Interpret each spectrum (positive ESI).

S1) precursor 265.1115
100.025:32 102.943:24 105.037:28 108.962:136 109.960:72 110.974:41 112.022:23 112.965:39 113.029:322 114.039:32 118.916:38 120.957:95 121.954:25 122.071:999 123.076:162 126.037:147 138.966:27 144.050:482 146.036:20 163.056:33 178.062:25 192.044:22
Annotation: The ion is C12H17N4OS+. Likely class: Diazines. Confidence 1.00. Retention time: 86 s.
Peak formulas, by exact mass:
- 122.071 = C6H8N3+
- 126.037 = C6H8NS+

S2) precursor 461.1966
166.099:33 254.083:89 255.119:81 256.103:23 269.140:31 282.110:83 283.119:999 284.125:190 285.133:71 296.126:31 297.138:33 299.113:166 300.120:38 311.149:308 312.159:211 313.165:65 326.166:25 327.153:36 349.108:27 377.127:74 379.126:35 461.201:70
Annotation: Best formula C21H28N6O4S as [M+H]+; not identified further. Retention time: 946 s.
Peak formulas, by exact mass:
- 254.083 = C15H12NO3+
- 255.119 = C9H15N6O3+
- 285.133 = C7H21N6O4S+
- 299.113 = C15H15N4O3+
- 377.127 = C17H21N4O4S+ (C4H8N2 lost)
- 461.201 = C21H29N6O4S+ (precursor)

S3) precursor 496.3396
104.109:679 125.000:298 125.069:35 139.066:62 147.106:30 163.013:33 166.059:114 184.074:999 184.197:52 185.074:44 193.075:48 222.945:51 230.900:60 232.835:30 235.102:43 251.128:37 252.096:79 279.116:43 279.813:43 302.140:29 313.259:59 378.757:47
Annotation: The ion is C24H51NO7P+. Confidence 1.00. Retention time: 1583 s.
Peak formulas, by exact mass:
- 125.000 = C2H6O4P+
- 184.074 = C5H15NO4P+

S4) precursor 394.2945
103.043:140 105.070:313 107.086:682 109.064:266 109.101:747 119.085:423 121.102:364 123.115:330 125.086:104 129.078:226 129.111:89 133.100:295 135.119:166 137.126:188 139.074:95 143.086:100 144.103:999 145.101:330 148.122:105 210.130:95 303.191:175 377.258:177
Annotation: The ion is C23H40NO4+. Confidence 0.97. Retention time: 2034 s.
Peak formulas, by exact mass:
- 103.043 = C7H5N+•
- 105.070 = C8H9+
- 107.086 = C8H11+
- 109.064 = C7H9O+
- 109.101 = C8H13+
- 121.102 = C9H13+
- 133.100 = C10H13+
- 143.086 = C11H11+
- 144.103 = C7H14NO2+
- 145.101 = C11H13+

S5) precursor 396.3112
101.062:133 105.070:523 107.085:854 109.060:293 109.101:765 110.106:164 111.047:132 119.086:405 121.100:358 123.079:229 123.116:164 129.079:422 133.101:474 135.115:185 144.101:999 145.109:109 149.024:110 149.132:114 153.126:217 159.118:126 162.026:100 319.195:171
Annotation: The ion is C23H42NO4+. Confidence 0.96. Retention time: 2037 s.
Peak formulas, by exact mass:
- 105.070 = C8H9+
- 107.085 = C8H11+
- 109.101 = C8H13+
- 119.086 = C9H11+
- 121.100 = C9H13+
- 123.116 = C9H15+
- 133.101 = C10H13+
- 149.024 = C8H5O3+
- 149.132 = C11H17+
- 159.118 = C12H15+

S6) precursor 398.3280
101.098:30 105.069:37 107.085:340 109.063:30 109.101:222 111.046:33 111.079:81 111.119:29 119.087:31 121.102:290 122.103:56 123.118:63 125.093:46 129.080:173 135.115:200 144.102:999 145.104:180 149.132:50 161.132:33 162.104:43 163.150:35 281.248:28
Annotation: The ion is C23H44NO4+. Confidence 0.99. Retention time: 2049 s.
Peak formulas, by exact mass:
- 107.085 = C8H11+
- 109.101 = C8H13+
- 121.102 = C9H13+
- 123.118 = C9H15+
- 144.102 = C7H14NO2+
- 149.132 = C11H17+

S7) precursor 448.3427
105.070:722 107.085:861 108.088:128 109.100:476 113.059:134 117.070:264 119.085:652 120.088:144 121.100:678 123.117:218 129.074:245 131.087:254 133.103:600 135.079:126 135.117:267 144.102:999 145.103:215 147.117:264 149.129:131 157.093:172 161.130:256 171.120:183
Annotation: The ion is C27H46NO4+. Confidence 1.00. Retention time: 2055 s.
Peak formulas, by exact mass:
- 105.070 = C8H9+
- 107.085 = C8H11+
- 113.059 = C6H9O2+
- 117.070 = C9H9+
- 119.085 = C9H11+
- 123.117 = C9H15+
- 135.117 = C10H15+
- 144.102 = C7H14NO2+
- 147.117 = C11H15+

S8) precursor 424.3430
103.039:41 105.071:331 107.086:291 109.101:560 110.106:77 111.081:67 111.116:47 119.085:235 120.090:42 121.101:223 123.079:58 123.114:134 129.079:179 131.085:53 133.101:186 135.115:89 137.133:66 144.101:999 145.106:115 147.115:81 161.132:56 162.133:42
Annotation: The ion is C25H46NO4+. Confidence 1.00. Retention time: 2058 s.
Peak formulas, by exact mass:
- 103.039 = C4H7O3+
- 105.071 = C8H9+
- 107.086 = C8H11+
- 109.101 = C8H13+
- 111.081 = C7H11O+
- 119.085 = C9H11+
- 121.101 = C9H13+
- 133.101 = C10H13+
- 137.133 = C10H17+
- 144.101 = C7H14NO2+

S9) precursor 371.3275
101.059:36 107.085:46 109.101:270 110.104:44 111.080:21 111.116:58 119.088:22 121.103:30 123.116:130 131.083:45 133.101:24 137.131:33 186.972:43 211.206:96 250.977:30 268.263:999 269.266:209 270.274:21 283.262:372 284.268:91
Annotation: The ion is C21H43N2O3+. Confidence 0.97. Retention time: 2072 s.
Peak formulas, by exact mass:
- 107.085 = C8H11+
- 109.101 = C8H13+
- 211.206 = C14H27O+
- 268.263 = C17H34NO+

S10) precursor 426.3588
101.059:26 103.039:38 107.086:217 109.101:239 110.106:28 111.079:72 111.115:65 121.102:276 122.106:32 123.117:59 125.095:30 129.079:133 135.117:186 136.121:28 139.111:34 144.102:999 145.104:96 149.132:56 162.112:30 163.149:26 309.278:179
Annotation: The ion is C25H48NO4+. Confidence 0.98. Retention time: 2076 s.
Peak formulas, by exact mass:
- 107.086 = C8H11+
- 109.101 = C8H13+
- 121.102 = C9H13+
- 123.117 = C9H15+
- 135.117 = C10H15+
- 144.102 = C7H14NO2+
- 309.278 = C20H37O2+

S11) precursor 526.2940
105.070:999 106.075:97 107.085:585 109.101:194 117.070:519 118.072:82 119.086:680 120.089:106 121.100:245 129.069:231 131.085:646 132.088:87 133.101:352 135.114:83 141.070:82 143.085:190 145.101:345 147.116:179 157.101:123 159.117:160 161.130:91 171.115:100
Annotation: The ion is C27H45NO7P+. Confidence 0.97. Retention time: 2081 s.
Peak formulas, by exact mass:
- 105.070 = C8H9+
- 107.085 = C8H11+
- 109.101 = C8H13+
- 117.070 = C9H9+
- 119.086 = C9H11+
- 129.069 = C10H9+
- 131.085 = C10H11+
- 133.101 = C10H13+
- 141.070 = C11H9+
- 143.085 = C11H11+
- 145.101 = C11H13+
- 147.116 = C11H15+
- 157.101 = C12H13+
- 159.117 = C12H15+

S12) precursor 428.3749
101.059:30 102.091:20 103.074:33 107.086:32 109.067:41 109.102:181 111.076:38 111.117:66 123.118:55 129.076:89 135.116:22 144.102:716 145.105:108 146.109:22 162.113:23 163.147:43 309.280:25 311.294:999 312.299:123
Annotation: The ion is C25H50NO4+. Confidence 0.91. Retention time: 2108 s.
Peak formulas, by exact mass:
- 109.102 = C8H13+
- 111.117 = C8H15+
- 144.102 = C7H14NO2+
- 311.294 = C20H39O2+

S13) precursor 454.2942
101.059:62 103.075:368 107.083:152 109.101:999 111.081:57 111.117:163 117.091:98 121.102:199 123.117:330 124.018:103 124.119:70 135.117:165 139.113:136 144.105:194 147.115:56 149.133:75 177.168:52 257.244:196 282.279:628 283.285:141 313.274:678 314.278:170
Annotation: Lipid: LPE 16:0 (C21H44NO7P, [M+H]+). Retention time: 2117 s.
Peak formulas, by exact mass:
- 101.059 = C5H9O2+
- 103.075 = C5H11O2+
- 109.101 = C8H13+
- 111.081 = C7H11O+
- 111.117 = C8H15+
- 117.091 = C6H13O2+
- 121.102 = C9H13+
- 123.117 = C9H15+
- 135.117 = C10H15+
- 149.133 = C11H17+
- 282.279 = C18H36NO+
- 313.274 = C19H37O3+

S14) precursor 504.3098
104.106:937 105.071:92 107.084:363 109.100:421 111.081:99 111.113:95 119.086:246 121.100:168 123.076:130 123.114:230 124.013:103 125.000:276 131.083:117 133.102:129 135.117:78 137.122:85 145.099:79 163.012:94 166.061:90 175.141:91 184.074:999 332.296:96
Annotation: Formula only (level 4): ion C25H47NO7P+; adduct uncertain. Retention time: 2119 s.
Peak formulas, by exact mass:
- 104.106 = C5H14NO+
- 105.071 = C8H9+
- 109.100 = C8H13+
- 111.081 = C7H11O+
- 119.086 = C9H11+
- 125.000 = C2H6O4P+
- 135.117 = C10H15+
- 184.074 = C5H15NO4P+
- 332.296 = C22H38NO+

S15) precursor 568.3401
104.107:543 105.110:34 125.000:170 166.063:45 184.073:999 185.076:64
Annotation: LPC 22:6, C30H50NO7P, [M+H]+; lysophosphatidylcholine by its class-specific fragments. Retention time: 2145 s.
Peak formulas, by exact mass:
- 104.107 = C5H14NO+
- 125.000 = C2H6O4P+
- 166.063 = C5H13NO3P+
- 184.073 = C5H15NO4P+

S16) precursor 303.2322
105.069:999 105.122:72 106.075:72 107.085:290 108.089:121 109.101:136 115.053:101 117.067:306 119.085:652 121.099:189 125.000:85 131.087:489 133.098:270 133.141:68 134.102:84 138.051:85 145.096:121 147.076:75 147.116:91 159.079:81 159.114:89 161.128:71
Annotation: The ion is C20H31O2+. Confidence 1.00. Retention time: 2195 s.
Chance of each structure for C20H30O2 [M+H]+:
- 0.07 Methyl-1-testosterone, CC12C=CC(=O)CC1CCC1C2CCC2(C)C1CCC2(C)O
- 0.04 Metenolone, CC1=CC(=O)CC2CCC3C4CCC(O)C4(C)CCC3C12C
- 0.89 none of these
Peak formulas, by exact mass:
- 105.069 = C8H9+
- 107.085 = C8H11+
- 109.101 = C8H13+
- 119.085 = C9H11+

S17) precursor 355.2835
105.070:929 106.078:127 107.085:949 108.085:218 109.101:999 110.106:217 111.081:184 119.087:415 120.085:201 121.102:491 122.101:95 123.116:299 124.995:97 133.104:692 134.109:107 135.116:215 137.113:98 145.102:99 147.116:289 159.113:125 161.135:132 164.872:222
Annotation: The ion is C21H39O4+. Confidence 0.95. Retention time: 2202 s.
Peak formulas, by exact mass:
- 105.070 = C8H9+
- 106.078 = C8H10+•
- 107.085 = C8H11+
- 109.101 = C8H13+
- 111.081 = C7H11O+
- 123.116 = C9H15+
- 145.102 = C11H13+

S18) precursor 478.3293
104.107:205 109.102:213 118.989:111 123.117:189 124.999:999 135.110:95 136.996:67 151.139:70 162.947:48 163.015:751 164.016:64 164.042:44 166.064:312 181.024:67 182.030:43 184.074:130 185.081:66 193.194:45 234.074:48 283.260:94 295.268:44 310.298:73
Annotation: The ion is C24H49NO6P+. Confidence 0.97. Retention time: 2235 s.
Peak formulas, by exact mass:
- 104.107 = C5H14NO+
- 109.102 = C8H13+
- 118.989 = C3H4O3P+
- 123.117 = C9H15+
- 124.999 = C2H6O4P+
- 163.015 = C5H8O4P+
- 166.064 = C12H8N+
- 184.074 = C5H15NO4P+

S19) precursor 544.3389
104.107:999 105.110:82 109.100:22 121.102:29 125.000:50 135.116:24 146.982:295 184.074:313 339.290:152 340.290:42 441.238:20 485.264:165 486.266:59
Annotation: [M+Na]+ of C26H52NO7P. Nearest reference: LPC 18:1; the fit is partial. Double-bond position and branching are not determined. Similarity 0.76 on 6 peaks. Retention time: 2243 s.
Peak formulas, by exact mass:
- 104.107 = C5H14NO+
- 109.100 = C8H13+
- 146.982 = C2H5NaO4P+
- 339.290 = C21H39O3+
- 441.238 = C21H39NaO6P+
- 485.264 = C23H43NaO7P+ (C3H9N lost)

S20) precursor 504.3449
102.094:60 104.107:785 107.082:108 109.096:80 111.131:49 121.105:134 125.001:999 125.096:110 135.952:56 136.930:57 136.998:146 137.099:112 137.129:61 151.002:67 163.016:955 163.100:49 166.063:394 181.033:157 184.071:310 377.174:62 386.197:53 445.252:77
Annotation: The ion is C26H51NO6P+. Confidence 0.92. Retention time: 2246 s.
Peak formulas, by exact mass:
- 104.107 = C5H14NO+
- 125.001 = C2H6O4P+
- 125.096 = C8H13O+
- 163.016 = C5H8O4P+
- 166.063 = C5H13NO3P+

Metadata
Listed for the study as a whole: rat, mouse
Instrument: 6530 QTOF/MS
Preparation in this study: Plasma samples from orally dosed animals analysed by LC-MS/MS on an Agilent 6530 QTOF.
Sample: material: plasma
Data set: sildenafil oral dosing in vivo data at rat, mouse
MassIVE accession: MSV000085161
